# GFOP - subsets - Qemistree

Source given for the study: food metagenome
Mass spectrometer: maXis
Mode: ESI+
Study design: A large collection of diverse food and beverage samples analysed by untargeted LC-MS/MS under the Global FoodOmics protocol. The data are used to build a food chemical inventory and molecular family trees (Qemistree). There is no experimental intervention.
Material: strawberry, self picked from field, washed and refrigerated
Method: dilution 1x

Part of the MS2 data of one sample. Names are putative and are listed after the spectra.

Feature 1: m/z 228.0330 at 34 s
91.0536 440 "C7H7+ (C2H3NO4S lost)" / 98.9750 544 "H3O4S+ (C9H7N lost)" / 121.0650 520 "C8H9O+ (CHNO3S lost)" / 125.0486 397 / 128.0162 364 "C5H6NOS+ (C4H4O3 lost)" /
150.0557 3411 "C8H8NO2+ (CH2O2S lost)" / 153.0126 412 / 156.0110 4333 "C6H6NO2S+ (C3H4O2 lost)" / 157.0153 407 / 158.0102 416 /
167.0713 554 / 168.0115 7173 "C7H6NO2S+ (C2H4O2 lost)" / 182.0262 3159 "C8H8NO2S+ (CH2O2 lost)" / 183.0346 1438 "C8H9NO2S+•" / 228.0330 10000 "precursor"
Feature 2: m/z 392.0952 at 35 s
146.0608 336 / 147.0634 239 / 168.0431 296 / 169.0448 239 / 203.0518 2861 "C6H12NaO6+ (C10H7NO3 lost)" /
213.0398 617 "C9H9O6+ (C7H10NNaO3 lost)" / 214.0456 296 / 215.0152 811 / 230.0426 10000 "C10H9NNaO4+ (C6H10O5 lost)" / 231.0452 1079 /
392.0949 6694 "precursor"
Feature 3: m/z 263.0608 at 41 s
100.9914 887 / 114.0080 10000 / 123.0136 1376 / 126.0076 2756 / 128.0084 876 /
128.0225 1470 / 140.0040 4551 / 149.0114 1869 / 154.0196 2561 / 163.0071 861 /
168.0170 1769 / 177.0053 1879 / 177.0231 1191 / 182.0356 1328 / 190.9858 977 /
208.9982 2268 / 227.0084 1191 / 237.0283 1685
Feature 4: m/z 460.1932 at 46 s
166.0735 420 / 180.0884 4995 "C7H10N5O+ (piece *C1CNc2nc(N)[nH]c(=O)c2N1C)" / 181.0927 350 / 194.1047 1544 / 303.0152 576 /
313.0882 321 / 313.1401 10000 / 314.1411 2170 / 331.1511 317
Feature 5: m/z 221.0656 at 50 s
68.9975 2007 "C3HO2+ (C5H12O5 lost)" / 87.0074 635 "C3H3O3+ (C5H10O4 lost)" / 111.0077 8237 "C5H3O3+ (C3H10O4 lost)" / 112.0107 348 / 115.0016 381 /
115.0392 1523 "C5H7O3+ (C3H6O4 lost)" / 129.0180 3606 "C5H5O4+ (C3H8O3 lost)" / 133.0492 2026 "C5H9O4+ (C3H4O3 lost)" / 139.0026 10000 / 140.0063 844 /
157.0130 898 "C6H5O5+ (C2H8O2 lost)" / 157.0492 3313 "C7H9O4+ (CH2O2 + H2O lost)"
Feature 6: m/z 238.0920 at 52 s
68.9978 611 "C3HO2+ (C5H15NO5 lost)" / 98.0120 533 / 107.0181 872 / 111.0059 5762 / 115.0068 493 /
115.0384 2057 "C5H7O3+ (C3H9NO4 lost)" / 120.0065 2510 / 129.0177 4683 "C5H5O4+ (C3H11NO3 lost)" / 133.0488 3254 "C5H9O4+ (C3H7NO3 lost)" / 134.0060 572 /
139.0024 10000 / 143.0059 651 / 157.0134 1832 "C6H5O5+ (C2H11NO2 lost)" / 157.0496 7686 "C7H9O4+ (CH7NO3 lost)" / 158.0522 769 /
161.0129 625 / 177.0069 533 / 205.0028 601
Feature 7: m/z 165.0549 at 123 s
84.9580 587 / 91.0536 10000 "C7H7+ (C2H2O3 lost)" / 105.0439 491 / 119.0490 9600 "C8H7O+ (CH2O2 lost)" / 120.0533 1027 /
129.0424 607 / 147.0431 5332 "C9H7O2+ (H2O lost)"
Feature 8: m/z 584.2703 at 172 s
137.0598 4512 "C8H9O2+" / 147.0440 1691 "C9H7O2+" / 151.0737 2175 / 161.0602 3711 "C10H9O2+" / 163.0754 7998 "C10H11O2+" /
179.0710 1805 "C10H11O3+" / 181.0860 4778 "C10H13O3+" / 189.0913 4814 "C12H13O2+" / 207.1014 10000 "C12H15O3+" / 208.1054 1407 /
219.1026 1010 "C13H15O3+" / 285.1110 1340 / 287.1286 2820 "C17H19O4+" / 311.1282 2920 "C19H19O4+" / 313.1433 2671 "C19H21O4+" /
331.1536 5254 "C19H23O5+" / 332.1586 943 / 343.1542 1148 "C20H23O5+"
Feature 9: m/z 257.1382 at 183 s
105.0437 282 / 105.0703 1655 "C8H9+ (C5H12O5 lost)" / 106.0738 279 / 107.0495 370 / 115.0535 269 /
122.0337 507 / 133.0648 3013 "C9H9O+ (C4H12O4 lost)" / 137.0600 10000 "C8H9O2+ (C5H12O3 lost)" / 138.0609 928 / 150.0663 247 /
163.0761 446 "C10H11O2+ (C3H10O3 lost)" / 165.0916 1149 "C10H13O2+ (C3H8O3 lost)"
Feature 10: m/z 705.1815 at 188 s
139.0389 356 / 271.0603 993 "C15H11O5+" / 283.0604 636 "C16H11O5+" / 285.0391 301 / 287.0552 388 /
301.0733 310 / 313.0696 2800 "C17H13O6+" / 314.0781 457 / 407.0764 4531 "C22H15O8+" / 408.0795 967 /
417.0951 845 / 419.0760 572 "C23H15O8+" / 525.1182 1799 "C30H21O9+ (C6H12O6 lost)" / 526.1223 540 / 543.1286 10000 "C30H23O10+ (C6H10O5 lost)" /
544.1337 3188 / 545.1318 617 / 705.1815 1124 "precursor"
Feature 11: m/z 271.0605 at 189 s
107.0477 68 / 121.0283 1021 "C7H5O2+ (C8H6O3 lost)" / 141.0692 193 "C11H9+ (C4H2O5 lost)" / 145.0628 97 / 147.0444 120 "C9H7O2+ (C6H4O3 lost)" /
149.0229 103 "C8H5O3+ (C7H6O2 lost)" / 157.0655 128 "C11H9O+ (C4H2O4 lost)" / 169.0663 216 / 173.0589 121 "C11H9O2+ (C4H2O3 lost)" / 197.0606 392 "C13H9O2+ (C2H2O3 lost)" /
198.0669 108 / 200.0456 91 / 215.0710 356 "C13H11O3+ (C2O2 lost)" / 225.0534 136 / 226.0628 133 "C14H10O3+•" /
243.0651 215 "C14H11O4+ (CO lost)" / 253.0503 75 "C15H9O4+ (H2O lost)" / 271.0608 10000 "precursor"
Feature 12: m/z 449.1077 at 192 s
121.0282 10000 "C7H5O2+" / 122.0322 858 / 139.0381 784 "C7H7O3+" / 187.0389 273 / 195.0297 292 /
271.0619 984 / 272.0600 260 / 287.0554 9751 "C15H11O6+ (C6H10O5 lost)" / 288.0590 1801 / 289.0699 2340 "C15H13O6+ (C6H8O5 lost)" /
290.0779 308
Feature 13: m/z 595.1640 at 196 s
231.0439 335 / 243.0686 425 / 259.0717 268 / 271.0606 10000 "C15H11O5+" / 272.0612 1765 /
273.0621 231 / 287.0546 497 "C15H11O6+" / 288.0569 235 / 289.0641 214 / 317.0642 222 /
334.0874 593 / 362.0786 344 / 415.1048 379 / 433.1145 1124 "C21H21O10+ (C6H10O5 lost)" / 434.1178 416
Feature 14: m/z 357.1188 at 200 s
117.0336 839 "C8H5O+" / 131.1078 251 / 145.0280 5498 "C9H5O2+" / 146.0320 608 / 147.0426 287 /
149.0607 800 / 163.0380 211 / 177.0549 10000 "C10H9O3+ (C6H12O6 lost)" / 178.0576 1205
Feature 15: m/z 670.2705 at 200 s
127.0383 1798 "C6H7O3+" / 137.0589 4285 "C8H9O2+" / 151.0752 2024 "C9H11O2+" / 161.0596 2700 "C10H9O2+" / 163.0757 8374 "C10H11O2+" /
179.0698 1907 "C10H11O3+" / 181.0861 6274 "C10H13O3+" / 189.0912 3931 "C12H13O2+" / 191.0706 1858 "C11H11O3+" / 207.1016 10000 "C12H15O3+" /
219.1010 1565 "C13H15O3+" / 287.1286 2717 "C17H19O4+" / 311.1284 2072 "C19H19O4+" / 313.1430 2190 "C19H21O4+" / 331.1546 6118 "C19H23O5+" /
343.1546 2378 "C20H23O5+" / 622.0286 2954 / 670.2709 3044 "precursor"
Feature 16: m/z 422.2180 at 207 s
107.0489 1462 "C7H7O+" / 119.0493 1317 "C8H7O+" / 135.0806 1105 "C9H11O+" / 137.0598 5542 "C8H9O2+" / 147.0442 2544 "C9H7O2+" /
151.0755 2152 "C9H11O2+" / 161.0599 4519 "C10H9O2+" / 161.0964 1026 "C11H13O+" / 162.0659 1207 / 163.0755 10000 "C10H11O2+" /
164.0788 1190 / 181.0862 2390 "C10H13O3+" / 189.0914 4678 "C12H13O2+" / 207.1019 2869 "C12H15O3+" / 285.1125 1078 /
287.1274 934 "C17H19O4+ (C5H13NO3 lost)" / 311.1285 2321 "C19H19O4+ (C3H13NO3 lost)" / 313.1434 873 "C19H21O4+ (C3H11NO3 lost)"
Feature 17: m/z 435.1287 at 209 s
107.0490 347 / 119.0493 475 / 123.0437 379 / 127.0398 201 / 139.0387 1135 "C7H7O3+" /
147.0435 386 / 149.0595 252 / 151.0390 427 / 161.0600 381 / 203.0700 320 "C12H11O3+" /
245.0821 393 / 255.0673 215 / 271.0606 10000 "C15H11O5+ (C6H12O5 lost)" / 272.0641 1770 / 273.0745 1179 /
274.0793 214
Feature 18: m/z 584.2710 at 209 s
137.0596 5396 "C8H9O2+" / 147.0438 2244 "C9H7O2+" / 151.0735 3132 / 161.0598 3906 "C10H9O2+" / 163.0750 8374 "C10H11O2+" /
179.0715 2004 / 181.0873 4905 / 189.0911 5615 "C12H13O2+" / 206.1028 1815 "C8H16NO5+" / 207.1016 10000 "C12H15O3+" /
224.1126 9429 "C8H18NO6+" / 271.0593 2754 "C15H11O5+" / 273.0796 1998 "C18H11NO2+•" / 285.1131 2244 "C17H17O4+" / 287.1245 2017 /
311.1287 3630 "C19H19O4+" / 313.1467 2183 "C22H19NO+•" / 331.1544 3623 "C19H23O5+"
Feature 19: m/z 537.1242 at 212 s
109.0292 269 / 121.0285 10000 "C7H5O2+" / 122.0324 839 / 127.0394 691 "C6H7O3+" / 139.0388 396 /
145.0495 288 / 159.0287 547 "C6H7O5+" / 187.0392 254 / 271.0605 1486 "C15H11O5+" / 272.0637 242 /
287.0552 3049 "C15H11O6+" / 288.0585 473 / 289.0710 5161 "C15H13O6+" / 290.0731 911 / 313.0708 320
Feature 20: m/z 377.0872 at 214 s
119.0496 323 / 123.0441 8901 "C7H7O2+" / 124.0475 684 / 139.0389 10000 "C7H7O3+" / 140.0427 643 /
147.0443 3423 "C9H7O2+" / 148.0471 414 / 151.0390 745 "C8H7O3+" / 163.0385 324 / 165.0549 2056 "C9H9O3+" /
207.0659 398 / 273.0760 520 "C15H13O5+ (C3H4O4 lost)"

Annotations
1 (228.0330): C9H10NO4S+; most likely C9H9NO4S as [M+H]+. No structure assigned. Likely class: Benzothiazines.
Possible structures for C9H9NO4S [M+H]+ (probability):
O=C(O)C1CSc2cc(O)c(O)cc2N1 (in silico), p=18%
O=C(O)C1CSc2c(O)ccc(O)c2N1 (in silico), p=3%
none of these, p=79%
2 (392.0952): C16H19NNaO9+; most likely C16H19NO9 as [M+Na]+. No structure assigned.
Possible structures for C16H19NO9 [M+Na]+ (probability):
O=C(O)CC1(OC2OC(CO)C(O)C(O)C2O)C(=O)Nc2ccccc21, p=16%
none of these, p=84%
3 (263.0608): No annotation.
4 (460.1932): [M+H]+ of C20H25N7O6: 5-methyltetrahydrofolic acid, CN1c2c(nc(N)[nH]c2=O)NCC1CNc1ccc(C(=O)NC(CCC(=O)O)C(=O)O)cc1. Likely class: Pteridines and derivatives.
Possible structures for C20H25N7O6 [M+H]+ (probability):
5-methyltetrahydrofolic acid, CN1c2c(nc(N)[nH]c2=O)NCC1CNc1ccc(C(=O)NC(CCC(=O)O)C(=O)O)cc1, p=94%
none of these, p=6%
5 (221.0656): C8H13O7+; most likely C8H12O7 as [M+H]+. No structure assigned. Likely class: Carboxylic acids and derivatives.
Possible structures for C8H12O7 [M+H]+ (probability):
2-(2-ethoxy-2-oxoethyl)-2-hydroxybutanedioic acid, CCOC(=O)CC(O)(CC(=O)O)C(=O)O, p=40%
Citronensauredimethylester, COC(=O)CC(O)(CC(=O)OC)C(=O)O, p=4%
3-ethoxycarbonyl-3-hydroxypentanedioic acid, CCOC(=O)C(O)(CC(=O)O)CC(=O)O, p=3%
none of these, p=53%
6 (238.0920): C8H16NO7+; most likely C8H12O7 as [M+NH4]+. No structure assigned. Likely class: Carboxylic acids and derivatives.
Possible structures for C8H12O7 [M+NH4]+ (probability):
2-(2-ethoxy-2-oxoethyl)-2-hydroxybutanedioic acid, CCOC(=O)CC(O)(CC(=O)O)C(=O)O, p=24%
3-ethoxycarbonyl-3-hydroxypentanedioic acid, CCOC(=O)C(O)(CC(=O)O)CC(=O)O, p=6%
none of these, p=70%
7 (165.0549): The ion is C9H9O3+. Likely class: Cinnamic acids and derivatives.
8 (584.2703): C28H42NO12+; most likely C28H38O12 as [M+NH4]+. No structure assigned.
9 (257.1382): C13H21O5+; most likely C13H20O5 as [M+H]+. No structure assigned.
Possible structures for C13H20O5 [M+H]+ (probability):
2-[4-(3-Hydroxypropyl)-2-methoxyphenoxy]-1,3-propanediol, COc1cc(CCCO)ccc1OC(CO)CO, p=50%
none of these, p=50%
10 (705.1815): The ion is C36H33O15+.
Possible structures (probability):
OCC1OC(Oc2cc3c(O)cc(O)c(C4c5c(O)cc(O)cc5OC(c5ccc(O)cc5)C4O)c3[o+]c2-c2ccc(O)cc2)C(O)C(O)C1O as [M]+, p=30%
Diinsinin, O=C1CC(c2ccc(O)cc2)Oc2c1c(O)cc1c2C2CC(c3ccc(O)c(O)c3)(Oc3cc(OC4OC(CO)C(O)C(O)C4O)cc(O)c32)O1 as [M+H]+, p=3%
none of these, p=67%
11 (271.0605): The ion is C15H11O5+. Likely class: Flavonoids.
12 (449.1077): The ion is C21H21O11+. Likely class: Flavonoids.
13 (595.1640): The ion is C27H31O15+. Likely class: Flavonoids.
Possible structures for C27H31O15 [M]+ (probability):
Pelargonidin-3,5-di-beta-D-glucoside, OCC1OC(Oc2cc3c(OC4OC(CO)C(O)C(O)C4O)cc(O)cc3[o+]c2-c2ccc(O)cc2)C(O)C(O)C1O, p=10%
none of these, p=90%
14 (357.1188): C16H21O9+; most likely C16H20O9 as [M+H]+. No structure assigned. Likely class: Cinnamic acids and derivatives.
Possible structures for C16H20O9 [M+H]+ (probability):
Feruloyl Hexoside, COc1cc(C=CC(=O)OC2OC(CO)C(O)C(O)C2O)ccc1O, p=20%
HY-N2723, COc1cc(C=CC(=O)OCC2OC(O)C(O)C(O)C2O)ccc1O, p=8%
none of these, p=72%
15 (670.2705): C31H44NO15+; most likely C31H40O15 as [M+NH4]+. No structure assigned.
16 (422.2180): C22H32NO7+; most likely C22H28O7 as [M+NH4]+. No structure assigned.
17 (435.1287): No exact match. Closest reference: Hovetrichoside C, O=C1c2c(OC3OC(CO)C(O)C(O)C3O)cc(O)cc2OC1(O)Cc1ccc(O)cc1 ([M+H-H2O]+ 433.1129), shifted by +2.0157 (+H2). That gives C21H23O10+. The formula is firmer than the structure.
18 (584.2710): The ion is C28H42NO12+.
19 (537.1242): C24H25O14+; most likely C24H24O14 as [M+H]+. No structure assigned.
Possible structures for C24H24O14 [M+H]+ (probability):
O=C(O)CC(=O)OCC1OC(OC2=C(c3ccc(O)c(O)c3)OC3C=C(O)C=C(O)C3=C2)C(O)C(O)C1O, p=11%
O=C(O)CC(=O)OCC1OC(Oc2cc(O)cc(O)c2C(=O)CC(=O)c2ccc(O)cc2)C(O)C(O)C1O (in silico), p=5%
none of these, p=84%
20 (377.0872): C18H17O9+; most likely C18H16O9 as [M+H]+. No structure assigned. Likely class: Flavonoids.
Possible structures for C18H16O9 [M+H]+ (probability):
O=C(O)CC(=O)OC1Cc2c(O)cc(O)cc2OC1c1ccc(O)c(O)c1 (in silico), p=18%
none of these, p=82%
